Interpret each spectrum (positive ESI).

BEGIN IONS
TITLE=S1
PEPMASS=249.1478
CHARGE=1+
123.081 31
157.102 52 C12H13+
163.112 30
175.115 67
182.048 236
186.138 33
189.127 34
193.088 33
203.143 999 C14H19O+
204.147 111
231.137 109 C15H19O2+
232.141 48
249.146 85 C15H21O3+ (precursor)
END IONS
Ion formula C15H21O3+; adduct and structure open. Elutes at 4.4 min.

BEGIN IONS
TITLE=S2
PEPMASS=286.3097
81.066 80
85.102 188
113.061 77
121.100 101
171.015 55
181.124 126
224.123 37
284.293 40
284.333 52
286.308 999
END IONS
No annotation. Elutes at 10.0 min.

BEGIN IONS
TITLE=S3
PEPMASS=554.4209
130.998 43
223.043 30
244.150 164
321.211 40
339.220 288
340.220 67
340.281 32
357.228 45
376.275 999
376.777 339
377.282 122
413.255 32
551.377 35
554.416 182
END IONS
Not annotated. Elutes at 9.8 min.

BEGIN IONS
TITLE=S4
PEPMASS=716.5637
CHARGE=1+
165.167 51
252.268 148 C17H34N+
253.278 35
264.268 999 C18H34N+
265.275 80
282.280 35
283.279 32
518.493 83 C34H64NO2+
519.491 47 C38H63+
520.512 35
536.501 145
537.501 77 C38H65O+
538.505 35
603.419 38
616.224 54
697.284 35
698.484 45
698.556 239 C40H76NO8+
699.567 158
700.560 84
713.561 46
714.424 35
END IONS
Likely formula C40H77NO9 ([M+H]+, ion C40H78NO9+). Class: Sphingolipids. Elutes at 12.3 min.

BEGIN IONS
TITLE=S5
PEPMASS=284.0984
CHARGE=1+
107.088 52
113.133 54
129.020 54
135.083 50
139.115 52
149.132 124
152.056 999 C4H10NO5+
153.056 54
154.042 50
165.054 56
182.080 52
185.134 52
195.075 60
210.965 62
213.185 72
227.204 72
234.998 54
240.102 56
247.243 118
257.242 54
263.233 52
282.128 52
END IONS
Ion formula C10H14N5O5+; adduct and structure open. Elutes at 1.0 min.

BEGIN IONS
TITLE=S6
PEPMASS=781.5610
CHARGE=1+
163.147 36
199.147 52
245.158 35
247.170 32
261.184 48
309.258 174 C23H33+
313.220 49
319.244 34
327.272 46
337.253 99 C24H33O+
353.247 56 C24H33O2+
355.263 999 C24H35O2+
356.270 243 C24H36O2+•
357.286 86
373.273 987 C24H37O3+
374.277 232
389.274 32
391.284 504 C24H39O4+
392.285 109
393.229 34
437.196 146
781.564 50 C48H77O8+ (precursor)
END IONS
Ion formula C48H77O8+; adduct and structure open. Class: Steroids and steroid derivatives. Elutes at 6.4 min.

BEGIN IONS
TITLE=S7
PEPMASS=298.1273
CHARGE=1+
120.081 62 C8H10N+
131.057 41
132.082 52
144.081 35
152.057 38
156.081 45 C11H10N+
216.098 54
234.111 198
252.121 63
262.107 239 C14H16NO4+
263.108 73
280.117 999 C14H18NO5+
281.120 161
282.122 32
298.127 286 C14H20NO6+ (precursor)
END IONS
Likely formula C14H19NO6 ([M+H]+, ion C14H20NO6+). Class: Carboxylic acids and derivatives. Elutes at 1.6 min.
Candidates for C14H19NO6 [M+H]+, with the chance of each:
- 24% O=C(O)C(Cc1ccccc1)NCC1(O)OCC(O)C1O
- 19% O=C(O)C(Cc1ccccc1)NCC(=O)C(O)C(O)CO
- 57% none of these

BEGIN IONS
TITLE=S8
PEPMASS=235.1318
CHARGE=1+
98.062 71
109.104 65
119.085 61 C9H11+
120.042 45
120.081 53
142.072 53
146.071 41
147.120 47
148.085 47
149.098 49
156.096 51
161.090 156
187.233 51
189.127 999 C13H17O+
192.945 61
193.133 67
217.054 69
217.125 126
218.071 57
226.077 57
233.048 45
235.130 203
END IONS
Ion formula C14H19O3+; adduct and structure open. Elutes at 3.2 min.

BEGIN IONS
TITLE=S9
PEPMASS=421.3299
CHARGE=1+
133.103 52
135.118 166
149.134 54
159.115 81
162.135 54
164.149 66
175.149 57 C13H19+
178.174 53
201.164 66 C15H21+
215.179 178 C16H23+
216.184 61
221.150 67
229.195 154 C17H25+
243.173 72
339.267 84 C24H35O+
373.171 59
385.309 999 C26H41O2+
386.316 315
387.310 74
403.316 90
419.312 70
421.335 75 C26H45O4+ (precursor)
END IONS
Ion formula C26H45O4+; adduct and structure open. Class: Steroids and steroid derivatives. Elutes at 8.6 min.
Candidates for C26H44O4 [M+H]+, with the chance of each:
- 26% Obeticholic acid, CCC1C(O)C2C3CCC(C(C)CCC(=O)O)C3(C)CCC2C2(C)CCC(O)CC12
- 8% CCOC(=O)CCC(C)C1CCC2C3CCC4CC(O)CCC4(C)C3CC(O)C12C
- 8% CCC1(O)CC2CC(O)CCC2(C)C2CCC3(C)C(C(C)CCC(=O)O)CCC3C21
- 8% Dihomohyodeoxycholic acid, CC(CCCCC(=O)O)C1CCC2C3CC(O)C4CC(O)CCC4(C)C3CCC12C
- 7% COC(=O)CCC(C)C1CCC2C3C(CCC12C)C1(C)CCC(O)CC1CC3(C)O
- 43% none of these

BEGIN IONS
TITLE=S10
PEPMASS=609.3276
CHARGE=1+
136.076 89 C8H10NO+
270.138 96
271.136 87 C20H17N+•
299.140 110 C17H19N2O3+
301.149 108 C12H21N4O5+
331.163 85 C15H25NO7+•
333.182 123 C18H25N2O4+
343.167 88 C19H23N2O4+
344.174 302 C19H24N2O4+•
345.170 112
348.207 86 C22H26N3O+
359.162 268 C19H23N2O5+
360.165 87
438.205 103 C26H30O6+•
466.232 660 C26H32N3O5+
467.238 569
468.245 154
482.221 106 C30H30N2O4+•
591.316 330 C33H43N4O6+
592.321 139
607.321 143
609.328 999 C33H45N4O7+ (precursor)
END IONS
Likely formula C33H44N4O7 ([M+H]+, ion C33H45N4O7+). Class: Tetrapyrroles and derivatives. Elutes at 3.7 min.

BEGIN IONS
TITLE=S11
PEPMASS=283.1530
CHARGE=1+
164.082 65
165.091 67 C10H13O2+
177.090 173 C11H13O2+
178.098 118 C11H14O2+•
189.127 210 C13H17O+
190.130 39
191.107 60 C12H15O2+
193.086 78 C11H13O3+
217.121 55
219.137 999 C14H19O2+
220.141 238
235.133 103 C14H19O3+
END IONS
Ion formula C15H23O5+; adduct and structure open. Elutes at 3.2 min.

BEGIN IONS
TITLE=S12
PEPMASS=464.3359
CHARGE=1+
75.027 134
90.058 113
175.147 137
187.149 150 C14H19+
213.170 74
215.178 96
225.165 96 C17H21+
230.160 71
339.269 414 C24H35O+
343.185 98
418.328 83
428.316 999 C27H42NO3+
429.314 223
430.304 86
432.259 79
445.308 73
446.329 274
447.334 150 C27H45NO4+•
448.312 135
460.091 73
461.345 91
464.329 264
END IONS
Ion formula C27H46NO5+; adduct and structure open. Class: Steroids and steroid derivatives. Elutes at 6.1 min.

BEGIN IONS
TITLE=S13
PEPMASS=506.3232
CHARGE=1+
86.097 53 C5H12N+
104.108 841
105.110 102
125.000 131 C2H6O4P+
165.090 50
166.061 58
184.074 999 C5H15NO4P+
185.077 119
195.000 109
238.186 39
240.098 58
269.059 43
313.275 75 C19H37O3+
327.287 49
359.252 61
365.305 40 C23H41O3+
366.303 42
447.223 57
489.055 42
503.329 151
504.294 67
504.368 58
END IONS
LPC 17:2, C25H48NO7P, [M+H]+; lysophosphatidylcholine by its class-specific fragments. Double-bond position and branching are not determined. Elutes at 8.0 min.

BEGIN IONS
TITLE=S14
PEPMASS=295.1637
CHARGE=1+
84.080 70
86.098 417
89.041 54
102.089 68
116.073 58
119.049 85 C8H7O+
120.075 69
128.066 64
129.101 112
130.089 64
136.077 999 C8H10NO+
137.081 85
142.067 68
147.113 83 C6H15N2O2+
179.080 56
179.117 54 C10H15N2O+
219.132 98
250.089 70
276.119 56
279.157 65
293.190 59
295.164 505 C15H23N2O4+ (precursor)
END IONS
Likely formula C15H22N2O4 ([M+H]+, ion C15H23N2O4+). Class: Carboxylic acids and derivatives. Elutes at 2.1 min.
Candidates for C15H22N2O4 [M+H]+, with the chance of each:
- 10% H-Tyr-Leu-OH, CC(C)CC(NC(=O)C(N)Cc1ccc(O)cc1)C(=O)O
- 8% H-Leu-Tyr-OH, CC(C)CC(N)C(=O)NC(Cc1ccc(O)cc1)C(=O)O
- 5% H-Tyr-Ile-OH, CCC(C)C(NC(=O)C(N)Cc1ccc(O)cc1)C(=O)O
- 4% CCCCC(NC(=O)C(N)Cc1ccc(O)cc1)C(=O)O
- 73% none of these

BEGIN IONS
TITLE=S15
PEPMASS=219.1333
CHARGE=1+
84.084 29
86.098 93
97.067 32
113.057 35
116.988 40
125.993 29
132.102 297 C6H14NO2+
132.900 30
153.988 36
155.088 29
162.057 32
173.074 29
173.128 250 C8H17N2O2+
174.132 73
182.114 29
192.979 31
193.137 31
197.989 32
201.123 142 C9H17N2O3+
201.967 36
211.114 39
219.134 999 C9H19N2O4+ (precursor)
END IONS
Likely formula C9H18N2O4 ([M+H]+, ion C9H19N2O4+). Class: Carboxylic acids and derivatives. Elutes at 1.1 min.
Candidates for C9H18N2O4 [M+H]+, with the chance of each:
- 20% Serylleucine, CC(C)CC(NC(=O)C(N)CO)C(=O)O
- 6% CC(C)CC(NC(=O)C(O)CN)C(=O)O
- 74% none of these

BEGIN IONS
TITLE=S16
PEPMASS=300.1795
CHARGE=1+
137.057 37
163.074 70
164.082 55
165.091 78 C10H13O2+
177.091 92
178.099 121 C11H14O2+•
180.102 152 C10H14NO2+
189.127 144 C13H17O+
191.107 34
193.085 109
217.122 35
219.137 999 C14H19O2+
220.140 133
235.133 118 C14H19O3+
265.143 143 C15H21O4+
281.121 34
283.153 143 C15H23O5+
END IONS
Likely formula C15H22O5 ([M+NH4]+, ion C15H26NO5+). Elutes at 3.2 min.

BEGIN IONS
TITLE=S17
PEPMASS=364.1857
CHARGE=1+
110.060 70 C6H8NO+
125.071 45 C6H9N2O+
193.132 133
195.148 49
207.112 101 C11H15N2O2+
212.129 78 C11H18NO3+
221.128 160 C12H17N2O2+
223.145 92 C12H19N2O2+
239.137 80
249.124 120 C13H17N2O3+
251.105 65
251.140 51 C13H19N2O3+
291.200 47
292.205 168
293.207 55
309.201 40
320.193 94
336.191 919 C17H26N3O4+
337.195 137
347.223 69
362.222 38
364.186 999 C18H26N3O5+ (precursor)
END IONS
Ion formula C18H26N3O5+; adduct and structure open. Elutes at 3.5 min.

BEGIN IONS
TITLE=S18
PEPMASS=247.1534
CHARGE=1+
81.072 157
102.047 72
107.089 57
119.086 70 C9H11+
123.115 139
135.120 47
147.118 336 C11H15+
148.119 87
157.101 69 C12H13+
165.131 209
175.111 157 C12H15O+
183.080 50
183.141 97
193.122 423 C12H17O2+
205.096 70
211.132 432 C12H19O3+
219.138 82
222.054 49
229.111 79
229.143 999 C12H21O4+
230.150 125
237.149 59
END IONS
Likely formula C12H22O5 ([M+H]+, ion C12H23O5+). Elutes at 3.3 min.
Candidates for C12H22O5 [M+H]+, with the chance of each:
- 30% 3-hydroxydodecanedioic acid, O=C(O)CCCCCCCCC(O)CC(=O)O
- 5% 6-hydroxydodecanedioic acid, O=C(O)CCCCCC(O)CCCCC(=O)O
- 5% 5-hydroxydodecanedioic acid, O=C(O)CCCCCCC(O)CCCC(=O)O
- 5% 4-hydroxydodecanedioic acid, O=C(O)CCCCCCCC(O)CCC(=O)O (in silico)
- 55% none of these

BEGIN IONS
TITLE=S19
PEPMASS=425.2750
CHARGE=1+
86.098 62
116.069 75
120.081 42 C8H10N+
136.076 38 C8H10NO+
169.134 85 C9H17N2O+
183.149 159 C10H19N2O+
184.155 40
197.126 44
211.145 539 C11H19N2O2+
212.146 73
213.124 104 C10H17N2O3+
215.135 46
282.217 39 C15H28N3O2+
308.121 35
310.211 618 C16H28N3O3+
311.215 96
312.187 105
313.196 34
328.220 33
423.201 29
423.259 30
425.277 999 C21H37N4O5+ (precursor)
END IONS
Likely formula C21H36N4O5 ([M+H]+, ion C21H37N4O5+). Elutes at 2.8 min.
Candidates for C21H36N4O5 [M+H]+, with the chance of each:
- 7% CC(C)CC(N)C(=O)N1CCCC1C(=O)NC(C(=O)N1CCCC1C(=O)O)C(C)C (in silico)
- 5% CCC(C)C(N)C(=O)N1CCCC1C(=O)NC(C(=O)N1CCCC1C(=O)O)C(C)C (in silico)
- 88% none of these

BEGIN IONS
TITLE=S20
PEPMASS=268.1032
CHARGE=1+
120.080 45
131.049 36
135.028 45
136.061 217 C4H10NO4+
137.047 261 C7H7NO2+•
138.047 38
152.057 999 C5H6N5O+
268.103 69 C10H14N5O4+ (precursor)
END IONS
Likely formula C10H13N5O4 ([M+H]+, ion C10H14N5O4+). Class: Purine nucleosides. Elutes at 1.0 min.
Candidates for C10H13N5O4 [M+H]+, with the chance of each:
- 20% 2'-Deoxyguanosine, N=c1nc(O)c2ncn(C3CC(O)C(CO)O3)c2[nH]1
- 3% Nc1nc(=O)c2ncn(C3OC(CO)CC3O)c2[nH]1
- 77% none of these

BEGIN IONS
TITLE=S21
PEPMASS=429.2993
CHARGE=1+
95.086 56 C7H11+
99.083 55
155.084 140
159.117 68 C12H15+
163.111 56
169.103 60
171.122 62
173.095 122
183.116 150 C14H15+
195.117 64 C15H15+
210.138 94
211.146 92
227.143 62 C16H19O+
293.209 57
296.298 62
353.247 181 C24H33O2+
355.142 60
393.288 81
394.279 85
411.289 546 C27H39O3+
412.297 141 C27H40O3+•
429.298 999 C27H41O4+ (precursor)
END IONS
Ion formula C27H41O4+; adduct and structure open. Elutes at 7.3 min.

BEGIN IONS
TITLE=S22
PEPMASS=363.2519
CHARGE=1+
81.036 45
96.051 43
107.085 45 C8H11+
137.059 999 C8H9O2+
139.065 43
173.098 40
184.070 77
211.067 70
215.141 50
223.168 50
227.104 40
239.234 43
246.987 55
250.145 42
255.211 40 C19H27+
263.225 47
265.179 40 C16H25O3+
299.714 43
344.233 60
345.240 82
346.240 42
361.268 99
END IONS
Ion formula C22H35O4+; adduct and structure open. Elutes at 7.3 min.

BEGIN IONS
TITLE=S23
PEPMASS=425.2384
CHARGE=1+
86.098 115
116.071 72 C5H10NO2+
185.130 31
211.112 40 C15H15O+
213.123 999 C10H17N2O3+
214.084 33
214.124 79
215.130 38
326.203 41
341.147 36
389.174 49
423.174 53
423.222 55
423.256 37
425.242 50 C20H33N4O6+ (precursor)
END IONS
Ion formula C20H33N4O6+; adduct and structure open. Class: Polypeptides. Elutes at 2.3 min.

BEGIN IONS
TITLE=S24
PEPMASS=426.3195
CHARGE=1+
131.090 95
157.101 131 C12H13+
159.117 129 C12H15+
209.131 83
227.145 145
259.168 107
300.202 87
336.166 79
337.260 103 C20H35NO3+•
342.297 83
343.260 145
355.263 969 C24H35O2+
356.260 270 C23H34NO2+
371.256 187
373.273 999 C24H37O3+
374.277 179
389.254 93
392.279 103 C23H38NO4+
393.280 103
409.291 85
424.274 139
426.318 354 C24H44NO5+ (precursor)
END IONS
Ion formula C24H44NO5+; adduct and structure open. Class: Steroids and steroid derivatives. Elutes at 5.7 min.

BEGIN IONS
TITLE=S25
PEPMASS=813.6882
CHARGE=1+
125.002 87
184.072 999 C5H15NO4P+
185.074 69
811.590 39
813.683 459 C47H94N2O6P+ (precursor)
END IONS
[M+H]+ of SM 42:2;O2, C47H93N2O6P. Elutes at 11.4 min.

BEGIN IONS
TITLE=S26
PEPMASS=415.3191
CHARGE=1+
131.087 67
135.116 69 C10H15+
141.096 65
157.106 84
159.119 106
161.132 195 C12H17+
173.133 101 C13H17+
213.164 79 C16H21+
215.177 173
239.163 78 C14H23O3+
255.209 96
303.231 112 C20H31O2+
357.279 240 C24H37O2+
358.285 80
375.278 70
395.300 86
396.302 97
397.312 999 C27H41O2+
398.313 306
413.252 85
413.304 339
415.320 915 C27H43O3+ (precursor)
END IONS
Ion formula C27H43O3+; adduct and structure open. Class: Steroids and steroid derivatives. Elutes at 5.7 min.

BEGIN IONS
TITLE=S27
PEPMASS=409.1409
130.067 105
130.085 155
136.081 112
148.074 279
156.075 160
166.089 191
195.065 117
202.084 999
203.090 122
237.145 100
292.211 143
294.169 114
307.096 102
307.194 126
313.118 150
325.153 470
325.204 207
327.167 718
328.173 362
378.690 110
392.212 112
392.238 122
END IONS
No confident match or formula. Elutes at 3.2 min.

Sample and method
Organism or sample type: Mus musculus
MS platform: maXis
Preparation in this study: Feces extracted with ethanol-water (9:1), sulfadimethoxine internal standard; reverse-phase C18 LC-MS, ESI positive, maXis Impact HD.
Health: NASH driven HCC, TGFbRflox/flox
Extract: ethanol-water (9:1)
Material: feces
Treatment: high-fat diet
Time: 5 months
Antibiotics: none
Method: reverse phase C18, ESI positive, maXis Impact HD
Strain: FVB
Study: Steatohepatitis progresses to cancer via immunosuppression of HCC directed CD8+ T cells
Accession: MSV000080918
